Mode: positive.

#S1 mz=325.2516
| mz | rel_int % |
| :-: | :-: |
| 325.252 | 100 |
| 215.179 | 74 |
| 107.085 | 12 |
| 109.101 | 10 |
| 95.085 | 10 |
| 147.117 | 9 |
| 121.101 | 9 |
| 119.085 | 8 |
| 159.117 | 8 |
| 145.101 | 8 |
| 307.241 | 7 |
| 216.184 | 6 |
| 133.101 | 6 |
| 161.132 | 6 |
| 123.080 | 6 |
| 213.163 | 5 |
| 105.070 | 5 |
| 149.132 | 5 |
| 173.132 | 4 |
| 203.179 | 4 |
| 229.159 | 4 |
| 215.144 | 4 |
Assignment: Ion formula C23H33O+; adduct and structure open. It comes off at 5.4 min.
Peak formulas, by exact mass: 95.085 C7H11+; 105.070 C8H9+; 107.085 C8H11+; 109.101 C8H13+; 119.085 C9H11+; 121.101 C9H13+; 123.080 C8H11O+; 133.101 C10H13+ loss of C13H20O; 145.101 C11H13+ loss of C12H20O; 147.117 C11H15+ loss of C12H18O; 149.132 C11H17+ loss of C12H16O; 159.117 C12H15+ loss of C11H18O; 161.132 C12H17+ loss of C11H16O; 173.132 C13H17+ loss of C10H16O; 203.179 C15H23+ loss of C8H10O; 213.163 C16H21+ loss of C7H12O; 215.179 C16H23+ loss of C7H10O; 229.159 C16H21O+ loss of C7H12; 307.241 C23H31+ loss of H2O; 325.252 precursor

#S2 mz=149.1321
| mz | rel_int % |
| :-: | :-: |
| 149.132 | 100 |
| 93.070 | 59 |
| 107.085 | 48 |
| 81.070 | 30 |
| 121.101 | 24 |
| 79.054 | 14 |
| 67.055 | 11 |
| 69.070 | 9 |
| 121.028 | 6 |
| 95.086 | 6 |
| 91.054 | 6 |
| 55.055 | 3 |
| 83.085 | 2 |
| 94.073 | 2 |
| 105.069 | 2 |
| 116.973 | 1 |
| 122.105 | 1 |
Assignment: Ion formula C11H17+; adduct and structure open. It comes off at 5.4 min.
Peak formulas, by exact mass: 55.055 C4H7+ loss of C7H10; 67.055 C5H7+ loss of C6H10; 69.070 C5H9+ loss of C6H8; 79.054 C6H7+ loss of C5H10; 81.070 C6H9+ loss of C5H8; 91.054 C7H7+ loss of C4H10; 93.070 C7H9+ loss of C4H8; 95.086 C7H11+ loss of C4H6; 107.085 C8H11+ loss of C3H6; 121.101 C9H13+ loss of C2H4; 149.132 precursor

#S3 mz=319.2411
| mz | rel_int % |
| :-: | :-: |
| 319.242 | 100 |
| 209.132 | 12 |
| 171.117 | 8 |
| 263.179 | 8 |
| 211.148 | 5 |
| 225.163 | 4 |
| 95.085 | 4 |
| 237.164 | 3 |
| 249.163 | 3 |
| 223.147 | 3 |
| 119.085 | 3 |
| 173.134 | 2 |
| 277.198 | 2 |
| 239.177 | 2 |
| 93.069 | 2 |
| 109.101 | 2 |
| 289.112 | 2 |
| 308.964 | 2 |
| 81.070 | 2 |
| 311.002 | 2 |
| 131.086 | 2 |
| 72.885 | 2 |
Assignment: Ion formula C24H31+; adduct and structure open. It comes off at 5.4 min.
Peak formulas, by exact mass: 81.070 C6H9+; 93.069 C7H9+; 95.085 C7H11+; 109.101 C8H13+; 119.085 C9H11+; 131.086 C10H11+ loss of C14H20; 171.117 C13H15+ loss of C11H16; 209.132 C16H17+ loss of C8H14; 211.148 C16H19+ loss of C8H12; 223.147 C17H19+ loss of C7H12; 225.163 C17H21+ loss of C7H10; 237.164 C18H21+ loss of C6H10; 249.163 C19H21+ loss of C5H10; 263.179 C20H23+ loss of C4H8; 319.242 precursor

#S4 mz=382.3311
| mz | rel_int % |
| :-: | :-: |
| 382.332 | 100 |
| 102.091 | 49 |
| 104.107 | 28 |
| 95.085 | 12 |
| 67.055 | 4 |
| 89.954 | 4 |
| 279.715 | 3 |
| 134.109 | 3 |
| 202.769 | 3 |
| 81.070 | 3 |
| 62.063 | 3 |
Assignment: Ion formula C23H44NO3+; adduct and structure open. Likely class: Fatty Acyls. It comes off at 5.5 min.
Peak formulas, by exact mass: 67.055 C5H7+; 81.070 C6H9+; 95.085 C7H11+; 102.091 C5H12NO+; 104.107 C5H14NO+; 382.332 precursor

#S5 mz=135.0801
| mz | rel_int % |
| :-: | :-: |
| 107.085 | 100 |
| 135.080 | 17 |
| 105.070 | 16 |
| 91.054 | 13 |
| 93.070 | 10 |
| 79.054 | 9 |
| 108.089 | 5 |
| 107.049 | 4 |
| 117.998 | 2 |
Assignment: Ion formula C9H11O+; adduct and structure open. Likely class: Benzene and substituted derivatives. It comes off at 5.6 min.
Peak formulas, by exact mass: 79.054 C6H7+ loss of C3H4O; 91.054 C7H7+ loss of C2H4O; 93.070 C7H9+ loss of C2H2O; 105.070 C8H9+ loss of CH2O; 107.085 C8H11+ loss of CO; 135.080 precursor

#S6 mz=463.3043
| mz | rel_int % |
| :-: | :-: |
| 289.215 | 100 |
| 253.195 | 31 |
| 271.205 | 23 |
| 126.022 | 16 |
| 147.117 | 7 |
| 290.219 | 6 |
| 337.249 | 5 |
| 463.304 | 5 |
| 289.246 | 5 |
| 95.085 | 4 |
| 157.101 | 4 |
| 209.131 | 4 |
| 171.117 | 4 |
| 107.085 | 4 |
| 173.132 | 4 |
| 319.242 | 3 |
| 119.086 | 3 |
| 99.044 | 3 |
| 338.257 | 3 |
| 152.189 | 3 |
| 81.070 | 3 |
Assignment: Ion C27H43O6+, likely [M+H]+ of C27H42O6; structure open. It comes off at 5.7 min.
Peak formulas, by exact mass: 95.085 C7H11+; 147.117 C11H15+; 157.101 C12H13+; 253.195 C19H25+; 271.205 C19H27O+ loss of C8H16O5; 289.215 C19H29O2+ loss of C8H14O4; 463.304 precursor

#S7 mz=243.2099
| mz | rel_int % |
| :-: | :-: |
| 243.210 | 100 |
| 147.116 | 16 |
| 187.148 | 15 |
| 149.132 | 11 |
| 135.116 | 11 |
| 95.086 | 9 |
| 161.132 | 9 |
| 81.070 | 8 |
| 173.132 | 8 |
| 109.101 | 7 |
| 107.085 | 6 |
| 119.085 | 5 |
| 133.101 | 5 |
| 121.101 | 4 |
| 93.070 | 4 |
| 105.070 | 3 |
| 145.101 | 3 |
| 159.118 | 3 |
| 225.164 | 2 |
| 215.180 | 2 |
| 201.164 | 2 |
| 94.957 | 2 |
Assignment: Ion formula C18H27+; adduct and structure open. It comes off at 5.8 min.
Peak formulas, by exact mass: 81.070 C6H9+ loss of C12H18; 93.070 C7H9+ loss of C11H18; 95.086 C7H11+ loss of C11H16; 105.070 C8H9+ loss of C10H18; 107.085 C8H11+ loss of C10H16; 109.101 C8H13+ loss of C10H14; 119.085 C9H11+ loss of C9H16; 121.101 C9H13+ loss of C9H14; 133.101 C10H13+ loss of C8H14; 135.116 C10H15+ loss of C8H12; 145.101 C11H13+ loss of C7H14; 147.116 C11H15+ loss of C7H12; 149.132 C11H17+ loss of C7H10; 161.132 C12H17+ loss of C6H10; 173.132 C13H17+ loss of C5H10; 187.148 C14H19+ loss of C4H8; 201.164 C15H21+ loss of C3H6; 243.210 precursor

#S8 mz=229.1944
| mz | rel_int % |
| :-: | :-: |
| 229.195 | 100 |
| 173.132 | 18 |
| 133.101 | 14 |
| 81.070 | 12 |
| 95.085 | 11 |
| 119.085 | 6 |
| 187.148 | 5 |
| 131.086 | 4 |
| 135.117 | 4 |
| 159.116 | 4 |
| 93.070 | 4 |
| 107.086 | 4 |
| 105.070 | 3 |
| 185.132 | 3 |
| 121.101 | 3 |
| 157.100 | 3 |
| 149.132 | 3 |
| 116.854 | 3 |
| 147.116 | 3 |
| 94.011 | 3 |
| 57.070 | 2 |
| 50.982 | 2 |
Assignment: Ion formula C17H25+; adduct and structure open. It comes off at 5.8 min.
Peak formulas, by exact mass: 57.070 C4H9+ loss of C13H16; 81.070 C6H9+ loss of C11H16; 93.070 C7H9+ loss of C10H16; 95.085 C7H11+ loss of C10H14; 105.070 C8H9+ loss of C9H16; 107.086 C8H11+ loss of C9H14; 119.085 C9H11+ loss of C8H14; 121.101 C9H13+ loss of C8H12; 131.086 C10H11+ loss of C7H14; 133.101 C10H13+ loss of C7H12; 135.117 C10H15+ loss of C7H10; 147.116 C11H15+ loss of C6H10; 149.132 C11H17+ loss of C6H8; 157.100 C12H13+ loss of C5H12; 159.116 C12H15+ loss of C5H10; 173.132 C13H17+ loss of C4H8; 185.132 C14H17+ loss of C3H8; 187.148 C14H19+ loss of C3H6; 229.195 precursor

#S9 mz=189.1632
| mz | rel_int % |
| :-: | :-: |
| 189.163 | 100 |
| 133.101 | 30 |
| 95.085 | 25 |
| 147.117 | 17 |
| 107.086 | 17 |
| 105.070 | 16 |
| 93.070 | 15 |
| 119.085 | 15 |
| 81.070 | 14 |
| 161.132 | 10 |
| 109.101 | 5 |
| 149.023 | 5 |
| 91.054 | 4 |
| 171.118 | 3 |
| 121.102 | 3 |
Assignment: Ion formula C14H21+; adduct and structure open. It comes off at 5.8 min.
Peak formulas, by exact mass: 81.070 C6H9+ loss of C8H12; 91.054 C7H7+ loss of C7H14; 93.070 C7H9+ loss of C7H12; 95.085 C7H11+ loss of C7H10; 105.070 C8H9+ loss of C6H12; 107.086 C8H11+ loss of C6H10; 109.101 C8H13+ loss of C6H8; 119.085 C9H11+ loss of C5H10; 121.102 C9H13+ loss of C5H8; 133.101 C10H13+ loss of C4H8; 147.117 C11H15+ loss of C3H6; 161.132 C12H17+ loss of C2H4; 189.163 precursor

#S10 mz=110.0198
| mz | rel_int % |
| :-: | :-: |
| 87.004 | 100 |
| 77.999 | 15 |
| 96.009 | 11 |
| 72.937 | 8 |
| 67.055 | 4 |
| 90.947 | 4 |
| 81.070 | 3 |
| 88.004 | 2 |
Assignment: Not annotated. It comes off at 5.8 min.

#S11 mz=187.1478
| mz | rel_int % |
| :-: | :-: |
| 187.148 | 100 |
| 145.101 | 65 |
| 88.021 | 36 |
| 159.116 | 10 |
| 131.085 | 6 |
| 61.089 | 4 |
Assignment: Ion formula C14H19+; adduct and structure open. It comes off at 5.8 min.
Peak formulas, by exact mass: 131.085 C10H11+ loss of C4H8; 145.101 C11H13+ loss of C3H6; 159.116 C12H15+ loss of C2H4; 187.148 precursor

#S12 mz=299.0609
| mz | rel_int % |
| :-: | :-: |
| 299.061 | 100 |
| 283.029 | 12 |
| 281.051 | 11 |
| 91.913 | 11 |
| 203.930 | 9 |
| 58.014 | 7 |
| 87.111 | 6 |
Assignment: No confident match or formula. It comes off at 5.9 min.

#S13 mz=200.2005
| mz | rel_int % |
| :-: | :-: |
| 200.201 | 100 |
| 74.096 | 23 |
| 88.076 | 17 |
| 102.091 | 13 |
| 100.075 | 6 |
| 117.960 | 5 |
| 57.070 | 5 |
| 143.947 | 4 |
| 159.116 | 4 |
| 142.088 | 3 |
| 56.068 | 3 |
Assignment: Ion C12H26NO+, likely [M+H]+ of C12H25NO; structure open. Likely class: Fatty Acyls. It comes off at 6.0 min.
Peak formulas, by exact mass: 57.070 C4H9+ loss of C8H17NO; 74.096 C4H12N+ loss of C8H14O; 88.076 C4H10NO+ loss of C8H16; 100.075 C5H10NO+ loss of C7H16; 102.091 C5H12NO+ loss of C7H14; 200.201 precursor
Ranked candidates for C12H25NO [M+H]+: N,N-diethyloctanamide, CCCCCCCC(=O)N(CC)CC 0.09; Dodecanamide, CCCCCCCCCCCC(N)=O 0.07; something else 0.84

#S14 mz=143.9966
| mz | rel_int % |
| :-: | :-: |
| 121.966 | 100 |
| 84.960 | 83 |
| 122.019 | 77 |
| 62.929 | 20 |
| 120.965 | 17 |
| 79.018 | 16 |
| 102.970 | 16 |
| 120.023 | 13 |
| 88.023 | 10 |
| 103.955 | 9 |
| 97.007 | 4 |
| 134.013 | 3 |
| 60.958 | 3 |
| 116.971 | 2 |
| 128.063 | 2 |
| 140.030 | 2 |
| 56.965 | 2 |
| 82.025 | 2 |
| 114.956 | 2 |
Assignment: Unassigned. It comes off at 6.0 min.

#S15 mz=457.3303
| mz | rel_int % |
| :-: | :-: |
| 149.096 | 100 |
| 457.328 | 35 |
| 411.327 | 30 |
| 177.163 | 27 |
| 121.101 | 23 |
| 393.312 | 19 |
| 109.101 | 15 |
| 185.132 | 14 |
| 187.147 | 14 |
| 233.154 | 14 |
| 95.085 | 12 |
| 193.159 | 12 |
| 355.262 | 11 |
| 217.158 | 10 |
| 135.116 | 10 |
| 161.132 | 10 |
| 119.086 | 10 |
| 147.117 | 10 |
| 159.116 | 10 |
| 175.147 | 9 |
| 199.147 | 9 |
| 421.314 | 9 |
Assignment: Ion formula C29H45O4+; adduct and structure open. It comes off at 6.1 min.
Peak formulas, by exact mass: 95.085 C7H11+; 109.101 C8H13+; 119.086 C9H11+; 121.101 C9H13+; 135.116 C10H15+; 147.117 C11H15+; 149.096 C10H13O+; 159.116 C12H15+; 161.132 C12H17+; 175.147 C13H19+; 177.163 C13H21+; 185.132 C14H17+; 187.147 C14H19+; 193.159 C13H21O+; 199.147 C15H19+; 217.158 C15H21O+; 233.154 C15H21O2+; 355.262 C24H35O2+ loss of C5H10O2; 457.328 precursor

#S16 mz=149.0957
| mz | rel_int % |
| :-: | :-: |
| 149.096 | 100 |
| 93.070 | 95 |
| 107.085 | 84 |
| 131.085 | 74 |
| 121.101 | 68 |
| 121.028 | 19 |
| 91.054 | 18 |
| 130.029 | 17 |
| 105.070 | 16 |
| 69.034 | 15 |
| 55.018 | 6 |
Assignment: Ion formula C10H13O+; adduct and structure open. It comes off at 6.1 min.
Peak formulas, by exact mass: 55.018 C3H3O+ loss of C7H10; 69.034 C4H5O+ loss of C6H8; 91.054 C7H7+ loss of C3H6O; 93.070 C7H9+ loss of C3H4O; 105.070 C8H9+ loss of C2H4O; 107.085 C8H11+ loss of C2H2O; 121.101 C9H13+ loss of CO; 131.085 C10H11+ loss of H2O; 149.096 precursor

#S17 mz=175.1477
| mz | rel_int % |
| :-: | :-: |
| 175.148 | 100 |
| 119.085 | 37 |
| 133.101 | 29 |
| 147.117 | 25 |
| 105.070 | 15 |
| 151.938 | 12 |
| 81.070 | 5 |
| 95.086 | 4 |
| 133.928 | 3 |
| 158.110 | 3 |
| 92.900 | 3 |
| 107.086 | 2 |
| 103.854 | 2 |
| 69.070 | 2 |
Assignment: Ion formula C13H19+; adduct and structure open. It comes off at 6.1 min.
Peak formulas, by exact mass: 69.070 C5H9+ loss of C8H10; 81.070 C6H9+ loss of C7H10; 95.086 C7H11+ loss of C6H8; 105.070 C8H9+ loss of C5H10; 107.086 C8H11+ loss of C5H8; 119.085 C9H11+ loss of C4H8; 133.101 C10H13+ loss of C3H6; 147.117 C11H15+ loss of C2H4; 175.148 precursor
Ranked candidates for C13H20O [M+H-H2O]+: 2,5,5-trimethyl-1,3,6,7-tetrahydronaphthalen-2-ol, CC1(O)CC=C2C(=CCCC2(C)C)C1 0.12; CC1=CC2=CC(O)CC(C)(C)C2CC1 (in silico) 0.03; something else 0.85

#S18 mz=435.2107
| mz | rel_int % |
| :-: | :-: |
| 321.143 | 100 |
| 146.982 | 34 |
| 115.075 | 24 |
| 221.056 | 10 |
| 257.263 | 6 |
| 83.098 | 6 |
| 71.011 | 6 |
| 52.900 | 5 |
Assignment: Ion C18H37NaO8P+, likely [M+Na]+ of C18H37O8P; structure open. It comes off at 6.2 min.
Peak formulas, by exact mass: 71.011 CH4NaO2+; 115.075 C6H11O2+; 146.982 C2H5NaO4P+; 321.143 C12H27NaO6P+ loss of C6H10O2
Ranked candidates for C18H37O8P [M+Na]+: bis(2-butoxyethyl) 2-(4-oxobutoxy)ethyl phosphate, CCCCOCCOP(=O)(OCCOCCCC)OCCOCCCC=O 0.11; CCCCOCCOP(=O)(OCCOCCCC)OCCOC(=O)CCC (in silico) 0.08; CCCCOCCOP(=O)(OCCOCCCC)OCCOC(=O)C(C)C (in silico) 0.03; something else 0.78

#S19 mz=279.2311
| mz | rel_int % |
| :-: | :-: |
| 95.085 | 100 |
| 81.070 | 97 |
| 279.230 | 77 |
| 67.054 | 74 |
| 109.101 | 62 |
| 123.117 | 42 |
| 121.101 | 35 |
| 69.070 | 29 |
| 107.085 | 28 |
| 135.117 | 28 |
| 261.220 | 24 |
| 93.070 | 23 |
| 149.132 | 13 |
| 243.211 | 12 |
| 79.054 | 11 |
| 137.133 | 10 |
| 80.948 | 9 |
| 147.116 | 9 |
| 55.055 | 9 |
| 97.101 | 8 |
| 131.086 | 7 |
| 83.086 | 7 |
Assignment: Ion formula C18H31O2+; adduct and structure open. Likely class: Fatty Acyls. It comes off at 6.2 min.
Peak formulas, by exact mass: 55.055 C4H7+; 67.054 C5H7+; 69.070 C5H9+; 79.054 C6H7+; 81.070 C6H9+ loss of C12H22O2; 83.086 C6H11+ loss of C12H20O2; 93.070 C7H9+ loss of C11H22O2; 95.085 C7H11+ loss of C11H20O2; 97.101 C7H13+ loss of C11H18O2; 107.085 C8H11+ loss of C10H20O2; 109.101 C8H13+ loss of C10H18O2; 121.101 C9H13+ loss of C9H18O2; 123.117 C9H15+ loss of C9H16O2; 131.086 C10H11+ loss of C8H20O2; 135.117 C10H15+ loss of C8H16O2; 137.133 C10H17+ loss of C8H14O2; 147.116 C11H15+ loss of C7H16O2; 149.132 C11H17+ loss of C7H14O2; 243.211 C18H27+ loss of 2 H2O; 261.220 C18H29O+ loss of H2O; 279.230 precursor

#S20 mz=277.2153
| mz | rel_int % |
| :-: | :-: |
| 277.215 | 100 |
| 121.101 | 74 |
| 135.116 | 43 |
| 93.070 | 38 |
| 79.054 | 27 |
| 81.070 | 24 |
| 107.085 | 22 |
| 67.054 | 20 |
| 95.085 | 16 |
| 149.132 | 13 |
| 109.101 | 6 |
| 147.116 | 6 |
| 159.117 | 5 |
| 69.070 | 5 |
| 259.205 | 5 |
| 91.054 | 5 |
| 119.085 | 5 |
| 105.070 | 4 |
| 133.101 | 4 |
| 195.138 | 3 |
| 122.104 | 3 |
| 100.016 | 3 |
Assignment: Ion formula C18H29O2+; adduct and structure open. It comes off at 6.2 min.
Peak formulas, by exact mass: 67.054 C5H7+; 69.070 C5H9+; 79.054 C6H7+ loss of C12H22O2; 81.070 C6H9+ loss of C12H20O2; 91.054 C7H7+ loss of C11H22O2; 93.070 C7H9+ loss of C11H20O2; 95.085 C7H11+ loss of C11H18O2; 105.070 C8H9+ loss of C10H20O2; 107.085 C8H11+ loss of C10H18O2; 109.101 C8H13+ loss of C10H16O2; 119.085 C9H11+ loss of C9H18O2; 121.101 C9H13+ loss of C9H16O2; 133.101 C10H13+ loss of C8H16O2; 135.116 C10H15+ loss of C8H14O2; 147.116 C11H15+ loss of C7H14O2; 149.132 C11H17+ loss of C7H12O2; 159.117 C12H15+ loss of C6H14O2; 195.138 C12H19O2+ loss of C6H10; 259.205 C18H27O+ loss of H2O; 277.215 precursor

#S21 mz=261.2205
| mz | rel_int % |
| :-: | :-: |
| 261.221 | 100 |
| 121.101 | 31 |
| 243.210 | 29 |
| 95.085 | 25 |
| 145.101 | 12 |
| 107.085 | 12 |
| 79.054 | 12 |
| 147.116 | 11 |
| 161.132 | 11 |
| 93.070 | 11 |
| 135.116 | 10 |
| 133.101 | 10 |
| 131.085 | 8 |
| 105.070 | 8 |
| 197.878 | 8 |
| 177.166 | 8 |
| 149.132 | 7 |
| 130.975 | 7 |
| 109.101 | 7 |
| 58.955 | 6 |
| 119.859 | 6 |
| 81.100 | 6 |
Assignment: Ion formula C18H29O+; adduct and structure open. It comes off at 6.2 min.
Peak formulas, by exact mass: 79.054 C6H7+ loss of C12H22O; 93.070 C7H9+ loss of C11H20O; 95.085 C7H11+ loss of C11H18O; 105.070 C8H9+ loss of C10H20O; 107.085 C8H11+ loss of C10H18O; 109.101 C8H13+ loss of C10H16O; 121.101 C9H13+ loss of C9H16O; 131.085 C10H11+ loss of C8H18O; 133.101 C10H13+ loss of C8H16O; 135.116 C10H15+ loss of C8H14O; 145.101 C11H13+ loss of C7H16O; 147.116 C11H15+ loss of C7H14O; 149.132 C11H17+ loss of C7H12O; 161.132 C12H17+ loss of C6H12O; 243.210 C18H27+ loss of H2O; 261.221 precursor

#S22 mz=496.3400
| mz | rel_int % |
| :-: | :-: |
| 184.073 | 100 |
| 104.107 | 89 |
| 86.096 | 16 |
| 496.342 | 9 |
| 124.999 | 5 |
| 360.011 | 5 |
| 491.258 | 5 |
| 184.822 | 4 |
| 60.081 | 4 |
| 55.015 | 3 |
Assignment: [M+H]+ of LPC 16:0, C24H50NO7P (rule-based lipid annotation). It comes off at 6.3 min.
Peak formulas, by exact mass: 86.096 C5H12N+; 104.107 C5H14NO+; 124.999 C2H6O4P+; 184.073 C5H15NO4P+; 496.342 precursor

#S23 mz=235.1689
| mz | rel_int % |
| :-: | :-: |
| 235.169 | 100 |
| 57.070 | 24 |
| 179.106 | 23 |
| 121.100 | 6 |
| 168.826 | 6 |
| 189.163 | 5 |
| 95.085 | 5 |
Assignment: Ion formula C15H23O2+; adduct and structure open. It comes off at 6.3 min.
Peak formulas, by exact mass: 57.070 C4H9+ loss of C11H14O2; 95.085 C7H11+ loss of C8H12O2; 121.100 C9H13+ loss of C6H10O2; 179.106 C11H15O2+ loss of C4H8; 189.163 C14H21+ loss of CH2O2; 235.169 precursor

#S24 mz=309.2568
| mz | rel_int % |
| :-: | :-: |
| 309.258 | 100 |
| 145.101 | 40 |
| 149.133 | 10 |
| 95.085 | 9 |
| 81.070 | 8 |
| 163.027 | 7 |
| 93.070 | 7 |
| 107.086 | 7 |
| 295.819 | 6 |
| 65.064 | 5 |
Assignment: Ion formula C23H33+; adduct and structure open. It comes off at 6.4 min.
Peak formulas, by exact mass: 81.070 C6H9+; 93.070 C7H9+; 95.085 C7H11+; 107.086 C8H11+; 145.101 C11H13+ loss of C12H20; 149.133 C11H17+ loss of C12H16; 309.258 precursor

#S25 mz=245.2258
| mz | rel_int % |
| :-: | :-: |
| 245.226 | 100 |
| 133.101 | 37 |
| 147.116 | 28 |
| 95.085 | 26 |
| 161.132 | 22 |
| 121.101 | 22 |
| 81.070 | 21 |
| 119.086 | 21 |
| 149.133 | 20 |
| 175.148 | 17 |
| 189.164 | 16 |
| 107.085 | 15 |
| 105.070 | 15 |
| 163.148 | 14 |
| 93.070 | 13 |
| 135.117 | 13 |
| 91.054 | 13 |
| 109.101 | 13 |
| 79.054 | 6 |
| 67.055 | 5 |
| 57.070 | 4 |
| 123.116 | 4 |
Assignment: Ion formula C18H29+; adduct and structure open. It comes off at 6.5 min.
Peak formulas, by exact mass: 57.070 C4H9+ loss of C14H20; 67.055 C5H7+ loss of C13H22; 79.054 C6H7+ loss of C12H22; 81.070 C6H9+ loss of C12H20; 91.054 C7H7+ loss of C11H22; 93.070 C7H9+ loss of C11H20; 95.085 C7H11+ loss of C11H18; 105.070 C8H9+ loss of C10H20; 107.085 C8H11+ loss of C10H18; 109.101 C8H13+ loss of C10H16; 119.086 C9H11+ loss of C9H18; 121.101 C9H13+ loss of C9H16; 123.116 C9H15+ loss of C9H14; 133.101 C10H13+ loss of C8H16; 135.117 C10H15+ loss of C8H14; 147.116 C11H15+ loss of C7H14; 149.133 C11H17+ loss of C7H12; 161.132 C12H17+ loss of C6H12; 163.148 C12H19+ loss of C6H10; 175.148 C13H19+ loss of C5H10; 189.164 C14H21+ loss of C4H8; 245.226 precursor

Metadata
Organism: Mus musculus
Instrument: Q Exactive
Preparation in this study: Stool extracted with methanol-water (1:1); LC-MS/MS on Q Exactive, C18 reverse phase column, positive mode, sulfa drug internal standards.
Treatment: MV
Material: stool
Time: necropsy
Extract: methanol-water (1:1)
Sleep: sleep deprivation
Latitude and longitude as deposited: 42.06 N, 87.67 W
Method: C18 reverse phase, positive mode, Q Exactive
Strain: C57BL/6N
Study: ONR Primary - Stool
